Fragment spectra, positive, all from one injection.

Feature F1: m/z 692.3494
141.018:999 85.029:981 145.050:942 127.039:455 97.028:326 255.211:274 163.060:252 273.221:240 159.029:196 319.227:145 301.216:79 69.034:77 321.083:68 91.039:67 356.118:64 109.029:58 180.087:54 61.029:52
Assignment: Likely formula C32H50O15 ([M+NH4]+, ion C32H54NO15+). Estimated probability 0.93. RT = 3.4 min.
Fragment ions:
  356.118 = C12H22NO11+
  321.083 = C12H17O10+
  319.227 = C20H31O3+
  301.216 = C20H29O2+
  273.221 = C19H29O+
  255.211 = C19H27+
  180.087 = C6H14NO5+
  163.060 = C6H11O5+
  159.029 = C6H7O5+
  145.050 = C6H9O4+
  141.018 = C6H5O4+
  127.039 = C6H7O3+
  109.029 = C6H5O2+
  97.028 = C5H5O2+
  91.039 = C3H7O3+
  85.029 = C4H5O2+
  69.034 = C4H5O+
  61.029 = C2H5O2+

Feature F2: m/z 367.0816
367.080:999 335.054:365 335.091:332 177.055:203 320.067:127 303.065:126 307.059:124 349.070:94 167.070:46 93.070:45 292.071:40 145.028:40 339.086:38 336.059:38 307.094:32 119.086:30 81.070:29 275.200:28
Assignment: Best ion formula, uncertain: C20H15O7+. Estimated probability 0.83. RT = 3.4 min.
Fragment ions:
  367.080 = C20H15O7+ (precursor)
  349.070 = C20H13O6+ (H2O lost)
  339.086 = C19H15O6+ (CO lost)
  335.054 = C19H11O6+ (CH4O lost)
  320.067 = C19H12O5+•
  307.059 = C18H11O5+ (C2H4O2 lost)
  303.065 = C19H11O4+ (CH2O2 + H2O lost)
  177.055 = C10H9O3+ (C10H6O4 lost)
  145.028 = C9H5O2+

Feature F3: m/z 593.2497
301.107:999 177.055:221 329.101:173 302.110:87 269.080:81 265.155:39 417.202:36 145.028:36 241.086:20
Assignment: Likely formula C32H36N2O9 ([M+H]+, ion C32H37N2O9+). Likely class: Stilbenes. Estimated probability 0.97. RT = 3.4 min.
Possible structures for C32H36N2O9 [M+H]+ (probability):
  COc1cc(C=CC(=O)NCCCCNC(=O)C(=Cc2ccc(O)c(OC)c2)c2cc(OC)c(O)c(OC)c2)ccc1O (in silico): 20%
  something else: 80%
Fragment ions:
  329.101 = C18H17O6+
  301.107 = C17H17O5+
  269.080 = C16H13O4+
  177.055 = C10H9O3+

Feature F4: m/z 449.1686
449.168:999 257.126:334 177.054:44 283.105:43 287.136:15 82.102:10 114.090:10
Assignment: Likely formula C23H26N2O6 ([M+Na]+, ion C23H26N2NaO6+). Another ion of the same compound would help confirm this. Estimated probability 0.92. RT = 3.4 min.
Fragment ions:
  449.168 = C23H26N2NaO6+ (precursor)
  287.136 = C14H20N2NaO3+ (C9H6O3 lost)
  283.105 = C14H16N2NaO3+ (C9H10O3 lost)
  257.126 = C13H18N2NaO2+ (C10H8O4 lost)
  177.054 = C10H9O3+

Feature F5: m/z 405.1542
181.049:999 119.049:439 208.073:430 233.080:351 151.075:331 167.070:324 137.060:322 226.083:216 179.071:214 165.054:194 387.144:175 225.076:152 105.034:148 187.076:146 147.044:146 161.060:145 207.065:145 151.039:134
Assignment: Likely formula C21H24O8 ([M+H]+, ion C21H25O8+). Estimated probability 0.89. RT = 3.5 min.
Possible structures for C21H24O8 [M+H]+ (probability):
  COc1cc(C=CCO)ccc1OC(CO)C(=O)c1cc(OC)c(O)c(OC)c1 (in silico): 14%
  something else: 86%
Fragment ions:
  387.144 = C21H23O7+ (H2O lost)
  233.080 = C13H13O4+ (C8H12O4 lost)
  226.083 = C11H14O5+•
  225.076 = C11H13O5+ (C10H12O3 lost)
  208.073 = C11H12O4+•
  207.065 = C11H11O4+ (C10H14O4 lost)
  187.076 = C12H11O2+
  181.049 = C9H9O4+
  179.071 = C10H11O3+
  167.070 = C9H11O3+
  165.054 = C9H9O3+
  161.060 = C10H9O2+
  151.075 = C9H11O2+
  151.039 = C8H7O3+
  147.044 = C9H7O2+
  137.060 = C8H9O2+
  119.049 = C8H7O+
  105.034 = C7H5O+

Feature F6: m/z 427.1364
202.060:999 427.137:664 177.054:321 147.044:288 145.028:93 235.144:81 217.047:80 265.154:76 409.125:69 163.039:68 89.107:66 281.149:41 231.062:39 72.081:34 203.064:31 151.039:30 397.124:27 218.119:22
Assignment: Likely formula C21H24O8 ([M+Na]+, ion C21H24NaO8+). Estimated probability 0.96. RT = 3.5 min.
Possible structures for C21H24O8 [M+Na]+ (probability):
  COc1cc(C=CCO)ccc1OC(CO)C(=O)c1cc(OC)c(O)c(OC)c1 (in silico): 14%
  something else: 86%
Fragment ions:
  427.137 = C21H24NaO8+ (precursor)
  409.125 = C21H22NaO7+ (H2O lost)
  217.047 = C10H10NaO4+
  202.060 = C10H11NaO3+•
  177.054 = C10H9O3+
  163.039 = C9H7O3+
  147.044 = C9H7O2+
  145.028 = C9H5O2+

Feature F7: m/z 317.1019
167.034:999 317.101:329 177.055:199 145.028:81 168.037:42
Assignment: Likely formula C17H16O6 ([M+H]+, ion C17H17O6+). Estimated probability 0.99. RT = 3.5 min.
Fragment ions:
  317.101 = C17H17O6+ (precursor)
  177.055 = C10H9O3+ (C7H8O3 lost)
  167.034 = C8H7O4+ (C9H10O2 lost)
  145.028 = C9H5O2+ (C8H12O4 lost)

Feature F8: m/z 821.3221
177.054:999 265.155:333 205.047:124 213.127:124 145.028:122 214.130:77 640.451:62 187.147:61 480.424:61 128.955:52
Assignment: No confident match or formula. RT = 3.5 min

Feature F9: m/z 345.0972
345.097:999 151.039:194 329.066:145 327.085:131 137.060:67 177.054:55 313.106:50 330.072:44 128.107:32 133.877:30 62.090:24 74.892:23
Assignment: Likely formula C18H16O7 ([M+H]+, ion C18H17O7+). Estimated probability 0.90. RT = 3.5 min.
Fragment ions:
  345.097 = C18H17O7+ (precursor)
  330.072 = C17H14O7+•
  329.066 = C17H13O7+ (CH4 lost)
  327.085 = C18H15O6+ (H2O lost)
  177.054 = C10H9O3+ (C8H8O4 lost)
  151.039 = C8H7O3+ (C10H10O4 lost)
  137.060 = C8H9O2+

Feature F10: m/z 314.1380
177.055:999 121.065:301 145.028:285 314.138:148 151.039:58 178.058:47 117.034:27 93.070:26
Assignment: The ion is C18H20NO4+. Estimated probability 1.00. RT = 3.5 min.
Fragment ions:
  314.138 = C18H20NO4+ (precursor)
  177.055 = C10H9O3+ (C8H11NO lost)
  151.039 = C8H7O3+ (C10H13NO lost)
  145.028 = C9H5O2+ (C9H15NO2 lost)
  121.065 = C8H9O+ (C10H11NO3 lost)

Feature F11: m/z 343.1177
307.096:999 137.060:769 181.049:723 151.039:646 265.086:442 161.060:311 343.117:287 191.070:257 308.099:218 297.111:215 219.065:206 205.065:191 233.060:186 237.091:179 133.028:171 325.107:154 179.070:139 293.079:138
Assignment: The ion is C19H19O6+. Estimated probability 0.95. RT = 3.5 min.
Fragment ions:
  343.117 = C19H19O6+ (precursor)
  325.107 = C19H17O5+ (H2O lost)
  307.096 = C19H15O4+ (2 H2O lost)
  297.111 = C18H17O4+ (CH2O2 lost)
  265.086 = C17H13O3+ (C2H6O3 lost)
  237.091 = C16H13O2+ (C3H6O4 lost)
  233.060 = C16H9O2+ (C3H10O4 lost)
  219.065 = C12H11O4+ (C7H8O2 lost)
  205.065 = C15H9O+ (C4H10O5 lost)
  191.070 = C11H11O3+ (C8H8O3 lost)
  181.049 = C9H9O4+ (C10H10O2 lost)
  179.070 = C10H11O3+ (C9H8O3 lost)
  161.060 = C10H9O2+ (C9H10O4 lost)
  151.039 = C8H7O3+ (C11H12O3 lost)
  137.060 = C8H9O2+
  133.028 = C8H5O2+

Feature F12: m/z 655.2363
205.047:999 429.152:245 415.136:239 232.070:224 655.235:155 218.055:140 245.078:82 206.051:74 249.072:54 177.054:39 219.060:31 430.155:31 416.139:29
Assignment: Likely formula C32H40O13 ([M+Na]+, ion C32H40NaO13+). Estimated probability 0.98. RT = 3.5 min.
Possible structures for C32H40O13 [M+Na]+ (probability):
  COc1cc(C(O)C(CO)Oc2c(OC)cc(C(O)C(CO)Oc3c(OC)cc(C=CCO)cc3OC)cc2OC)ccc1O (in silico): 8%
  COc1cc(C(O)C(CO)Oc2c(OC)cc(C=CCO)cc2OC)ccc1OC(CO)C(O)c1cc(OC)c(O)c(OC)c1 (in silico): 3%
  something else: 89%
Fragment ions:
  655.235 = C32H40NaO13+ (precursor)
  429.152 = C21H26NaO8+
  415.136 = C20H24NaO8+
  249.072 = C11H14NaO5+
  245.078 = C12H14NaO4+
  232.070 = C11H13NaO4+•
  218.055 = C10H11NaO4+•
  205.047 = C9H10NaO4+

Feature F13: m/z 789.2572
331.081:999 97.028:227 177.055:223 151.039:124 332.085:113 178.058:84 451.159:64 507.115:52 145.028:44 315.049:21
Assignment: Unknown. RT = 3.5 min

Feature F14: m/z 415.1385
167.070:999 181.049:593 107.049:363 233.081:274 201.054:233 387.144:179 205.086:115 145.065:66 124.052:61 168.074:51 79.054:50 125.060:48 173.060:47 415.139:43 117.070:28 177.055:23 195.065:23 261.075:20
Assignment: The ion is C22H23O8+. Estimated probability 0.99. Possibly an in-source product of F12. RT = 3.5 min.
Fragment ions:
  415.139 = C22H23O8+ (precursor)
  387.144 = C21H23O7+ (CO lost)
  233.081 = C13H13O4+ (C9H10O4 lost)
  205.086 = C12H13O3+
  201.054 = C12H9O3+
  181.049 = C9H9O4+
  173.060 = C11H9O2+
  167.070 = C9H11O3+
  145.065 = C10H9O+
  125.060 = C7H9O2+
  107.049 = C7H7O+
  79.054 = C6H7+

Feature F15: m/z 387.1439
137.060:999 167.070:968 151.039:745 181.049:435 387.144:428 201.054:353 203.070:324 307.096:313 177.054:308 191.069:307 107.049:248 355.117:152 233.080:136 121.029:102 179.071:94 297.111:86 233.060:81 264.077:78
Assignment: The ion is C21H23O7+. Estimated probability 0.99. RT = 3.6 min.
Fragment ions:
  387.144 = C21H23O7+ (precursor)
  355.117 = C20H19O6+ (CH4O lost)
  307.096 = C19H15O4+ (C2H8O3 lost)
  297.111 = C18H17O4+ (C3H6O3 lost)
  233.080 = C13H13O4+ (C8H10O3 lost)
  203.070 = C12H11O3+ (C9H12O4 lost)
  201.054 = C12H9O3+ (C9H14O4 lost)
  191.069 = C11H11O3+ (C10H12O4 lost)
  181.049 = C9H9O4+
  179.071 = C10H11O3+
  177.054 = C10H9O3+
  167.070 = C9H11O3+
  151.039 = C8H7O3+
  137.060 = C8H9O2+
  121.029 = C7H5O2+
  107.049 = C7H7O+

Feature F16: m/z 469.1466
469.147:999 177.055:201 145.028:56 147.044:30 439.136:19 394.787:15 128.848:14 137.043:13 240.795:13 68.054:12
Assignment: The ion is C25H25O9+. Estimated probability 0.99. RT = 3.6 min.
Fragment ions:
  469.147 = C25H25O9+ (precursor)
  177.055 = C10H9O3+
  147.044 = C9H7O2+
  145.028 = C9H5O2+

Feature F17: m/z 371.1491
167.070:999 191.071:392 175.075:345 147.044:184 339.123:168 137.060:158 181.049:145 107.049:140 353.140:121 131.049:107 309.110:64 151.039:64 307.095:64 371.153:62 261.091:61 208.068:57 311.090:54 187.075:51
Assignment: The ion is C21H23O6+. Estimated probability 0.99. RT = 3.6 min.
Fragment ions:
  371.153 = C21H23O6+ (precursor)
  353.140 = C21H21O5+ (H2O lost)
  339.123 = C20H19O5+ (CH4O lost)
  311.090 = C18H15O5+ (C3H8O lost)
  307.095 = C19H15O4+ (C2H8O2 lost)
  261.091 = C18H13O2+ (C3H10O4 lost)
  191.071 = C11H11O3+ (C10H12O3 lost)
  187.075 = C12H11O2+ (C9H12O4 lost)
  181.049 = C9H9O4+ (C12H14O2 lost)
  175.075 = C11H11O2+ (C10H12O4 lost)
  167.070 = C9H11O3+
  151.039 = C8H7O3+
  147.044 = C9H7O2+
  137.060 = C8H9O2+
  131.049 = C9H7O+
  107.049 = C7H7O+

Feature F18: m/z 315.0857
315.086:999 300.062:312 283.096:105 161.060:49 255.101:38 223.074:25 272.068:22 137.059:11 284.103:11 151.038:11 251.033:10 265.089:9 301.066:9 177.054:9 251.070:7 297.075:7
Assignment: Likely formula C17H14O6 ([M+H]+, ion C17H15O6+). Estimated probability 0.92. RT = 3.6 min.
Fragment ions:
  315.086 = C17H15O6+ (precursor)
  300.062 = C16H12O6+•
  223.074 = C15H11O2+ (C2H4O4 lost)
  161.060 = C10H9O2+ (C7H6O4 lost)

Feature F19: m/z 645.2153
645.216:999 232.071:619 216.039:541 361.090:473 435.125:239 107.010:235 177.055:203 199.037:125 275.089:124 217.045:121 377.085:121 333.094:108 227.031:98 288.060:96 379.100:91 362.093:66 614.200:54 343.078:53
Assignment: Likely formula C30H38O14 ([M+Na]+, ion C30H38NaO14+). Estimated probability 1.00. RT = 3.6 min.
Fragment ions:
  645.216 = C30H38NaO14+ (precursor)
  435.125 = C19H24NaO10+
  379.100 = C16H20NaO9+
  361.090 = C16H18NaO8+
  343.078 = C16H16NaO7+
  333.094 = C15H18NaO7+
  288.060 = C13H13NaO6+•
  275.089 = C13H16NaO5+
  232.071 = C11H13NaO4+•
  227.031 = C11H8NaO4+
  216.039 = C10H9NaO4+•
  199.037 = C10H8NaO3+
  177.055 = C10H9O3+
  107.010 = C4H4NaO2+

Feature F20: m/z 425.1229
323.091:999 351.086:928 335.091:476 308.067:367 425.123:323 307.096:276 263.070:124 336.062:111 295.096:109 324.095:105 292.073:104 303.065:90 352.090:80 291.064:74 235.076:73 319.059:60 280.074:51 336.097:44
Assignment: The ion is C23H21O8+. Estimated probability 0.99. RT = 3.6 min.
Fragment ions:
  425.123 = C23H21O8+ (precursor)
  351.086 = C20H15O6+ (C3H6O2 lost)
  336.062 = C19H12O6+•
  335.091 = C20H15O5+ (C3H6O3 lost)
  323.091 = C19H15O5+ (C4H6O3 lost)
  319.059 = C19H11O5+ (C4H10O3 lost)
  308.067 = C18H12O5+•
  307.096 = C19H15O4+ (C4H6O4 lost)
  303.065 = C19H11O4+ (C4H10O4 lost)
  295.096 = C18H15O4+ (C5H6O4 lost)
  292.073 = C18H12O4+•
  291.064 = C18H11O4+ (C5H10O4 lost)
  263.070 = C17H11O3+ (C6H10O5 lost)
  235.076 = C16H11O2+ (C7H10O6 lost)

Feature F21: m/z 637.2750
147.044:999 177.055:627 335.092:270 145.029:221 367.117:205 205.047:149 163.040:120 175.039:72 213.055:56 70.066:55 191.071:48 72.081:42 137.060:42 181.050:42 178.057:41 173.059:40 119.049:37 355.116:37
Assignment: Not annotated. RT = 3.6 min

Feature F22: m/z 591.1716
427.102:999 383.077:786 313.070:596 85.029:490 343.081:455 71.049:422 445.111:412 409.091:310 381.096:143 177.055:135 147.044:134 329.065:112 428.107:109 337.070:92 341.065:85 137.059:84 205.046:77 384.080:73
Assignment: Likely formula C28H30O14 ([M+H]+, ion C28H31O14+). Estimated probability 0.89. RT = 3.6 min.
Possible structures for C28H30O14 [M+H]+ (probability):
  COc1cc(-c2cc(=O)c3c(O)c(C4OC(C)C(O)C(=O)C4OC4OC(C)C(O)C(O)C4O)c(O)cc3o2)ccc1O (in silico): 12%
  something else: 88%
Fragment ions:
  445.111 = C22H21O10+ (C6H10O4 lost)
  427.102 = C22H19O9+ (C6H12O5 lost)
  409.091 = C22H17O8+ (C6H14O6 lost)
  383.077 = C20H15O8+
  381.096 = C21H17O7+
  343.081 = C18H15O7+
  341.065 = C18H13O7+
  337.070 = C19H13O6+
  329.065 = C17H13O7+
  313.070 = C17H13O6+
  177.055 = C10H9O3+
  147.044 = C9H7O2+
  137.059 = C8H9O2+
  85.029 = C4H5O2+
  71.049 = C4H7O+

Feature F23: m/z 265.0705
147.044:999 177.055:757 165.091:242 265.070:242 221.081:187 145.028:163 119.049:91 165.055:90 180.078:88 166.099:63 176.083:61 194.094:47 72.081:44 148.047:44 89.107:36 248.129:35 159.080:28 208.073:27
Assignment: Likely formula C13H12O6 ([M+H]+, ion C13H13O6+). Likely class: Cinnamic acids and derivatives. Estimated probability 0.92. RT = 3.7 min.
Fragment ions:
  265.070 = C13H13O6+ (precursor)
  221.081 = C12H13O4+ (CO2 lost)
  177.055 = C10H9O3+ (C3H4O3 lost)
  165.091 = C10H13O2+ (C3O4 lost)
  165.055 = C9H9O3+ (C4H4O3 lost)
  147.044 = C9H7O2+ (C4H6O4 lost)
  145.028 = C9H5O2+ (C4H8O4 lost)
  119.049 = C8H7O+ (C5H6O5 lost)

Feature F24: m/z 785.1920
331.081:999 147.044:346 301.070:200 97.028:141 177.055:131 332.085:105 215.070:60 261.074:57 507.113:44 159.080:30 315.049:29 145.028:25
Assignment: Likely formula C37H36O19 ([M+H]+, ion C37H37O19+). Estimated probability 0.91. RT = 3.7 min.
Fragment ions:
  507.113 = C23H23O13+
  331.081 = C17H15O7+
  301.070 = C16H13O6+
  215.070 = C13H11O3+
  177.055 = C10H9O3+
  147.044 = C9H7O2+
  97.028 = C5H5O2+

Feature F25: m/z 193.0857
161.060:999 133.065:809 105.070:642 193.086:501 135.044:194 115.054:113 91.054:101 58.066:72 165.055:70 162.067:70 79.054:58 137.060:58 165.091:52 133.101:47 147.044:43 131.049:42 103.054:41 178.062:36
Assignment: [M+H-H2O]+ of Sinapyl alcohol (C11H14O4); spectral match. c1c(C=CCO)cc(OC)c(O)c1OC. RT = 3.7 min.
Fragment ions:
  193.086 = C11H13O3+ (precursor)
  165.091 = C10H13O2+ (CO lost)
  165.055 = C9H9O3+ (C2H4 lost)
  161.060 = C10H9O2+ (CH4O lost)
  147.044 = C9H7O2+ (C2H6O lost)
  137.060 = C8H9O2+ (C3H4O lost)
  135.044 = C8H7O2+ (C3H6O lost)
  133.065 = C9H9O+ (C2H4O2 lost)
  131.049 = C9H7O+ (C2H6O2 lost)
  115.054 = C9H7+ (C2H6O3 lost)
  105.070 = C8H9+ (C3H4O3 lost)
  103.054 = C8H7+ (C3H6O3 lost)
  91.054 = C7H7+ benzyl/tropylium
  79.054 = C6H7+ (C5H6O3 lost)

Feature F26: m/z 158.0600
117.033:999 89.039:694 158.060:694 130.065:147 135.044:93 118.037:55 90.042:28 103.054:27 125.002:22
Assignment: The ion is C10H8NO+. Estimated probability 0.98. RT = 3.8 min.
Fragment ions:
  158.060 = C10H8NO+ (precursor)
  130.065 = C9H8N+ (CO lost)
  117.033 = C8H5O+ (C2H3N lost)
  89.039 = C7H5+ (C3H3NO lost)

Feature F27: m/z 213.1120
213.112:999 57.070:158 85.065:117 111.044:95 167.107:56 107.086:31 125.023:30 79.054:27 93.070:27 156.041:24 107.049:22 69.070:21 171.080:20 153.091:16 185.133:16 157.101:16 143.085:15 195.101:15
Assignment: Likely formula C11H16O4 ([M+H]+, ion C11H17O4+). Estimated probability 0.99. RT = 3.8 min.
Possible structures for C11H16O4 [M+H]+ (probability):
  CCCCC(O)c1cc(OC)cc(=O)o1: 45%
  something else: 55%
Fragment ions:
  213.112 = C11H17O4+ (precursor)
  195.101 = C11H15O3+ (H2O lost)
  167.107 = C10H15O2+ (CH2O2 lost)
  156.041 = C7H8O4+•
  153.091 = C9H13O2+ (C2H4O2 lost)
  125.023 = C6H5O3+ (C5H12O lost)
  111.044 = C6H7O2+ (C5H10O2 lost)
  107.086 = C8H11+ (C3H6O4 lost)
  107.049 = C7H7O+ (C4H10O3 lost)
  93.070 = C7H9+ (C4H8O4 lost)
  85.065 = C5H9O+ (C6H8O3 lost)
  79.054 = C6H7+ (C5H10O4 lost)
  69.070 = C5H9+ (C6H8O4 lost)
  57.070 = C4H9+ (C7H8O4 lost)

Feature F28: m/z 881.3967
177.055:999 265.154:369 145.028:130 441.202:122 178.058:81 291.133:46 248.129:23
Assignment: The ion is C48H57N4O12+. Estimated probability 0.97. RT = 3.8 min.
Possible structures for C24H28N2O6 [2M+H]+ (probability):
  Diferuloyl putrescine, COc1cc(C=CC(=O)NCCCCNC(=O)C=Cc2ccc(O)c(OC)c2)ccc1O: 30%
  something else: 70%
Fragment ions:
  441.202 = C24H29N2O6+
  291.133 = C15H19N2O4+
  265.154 = C14H21N2O3+
  177.055 = C10H9O3+
  145.028 = C9H5O2+

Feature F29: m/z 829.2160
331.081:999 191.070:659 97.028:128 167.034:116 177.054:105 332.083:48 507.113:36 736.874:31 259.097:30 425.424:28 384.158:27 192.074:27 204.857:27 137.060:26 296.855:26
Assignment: Likely formula C39H40O20 ([M+H]+, ion C39H41O20+). Estimated probability 0.90. RT = 3.9 min.
Fragment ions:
  331.081 = C17H15O7+
  191.070 = C11H11O3+
  177.054 = C10H9O3+
  167.034 = C8H7O4+
  97.028 = C5H5O2+

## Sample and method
Source given for the study: C57BL/6N
Instrument: Q Exactive
Preparation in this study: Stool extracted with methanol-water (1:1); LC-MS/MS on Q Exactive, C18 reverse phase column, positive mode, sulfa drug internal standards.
Sample: time: pre sleep deprivation; extract: methanol-water (1:1); method: C18 reverse phase, positive mode, Q Exactive; material: rodent bedding; latitude and longitude as deposited: 42.06 N, 87.67 W
Study: ONR Primary - Stool
Accession: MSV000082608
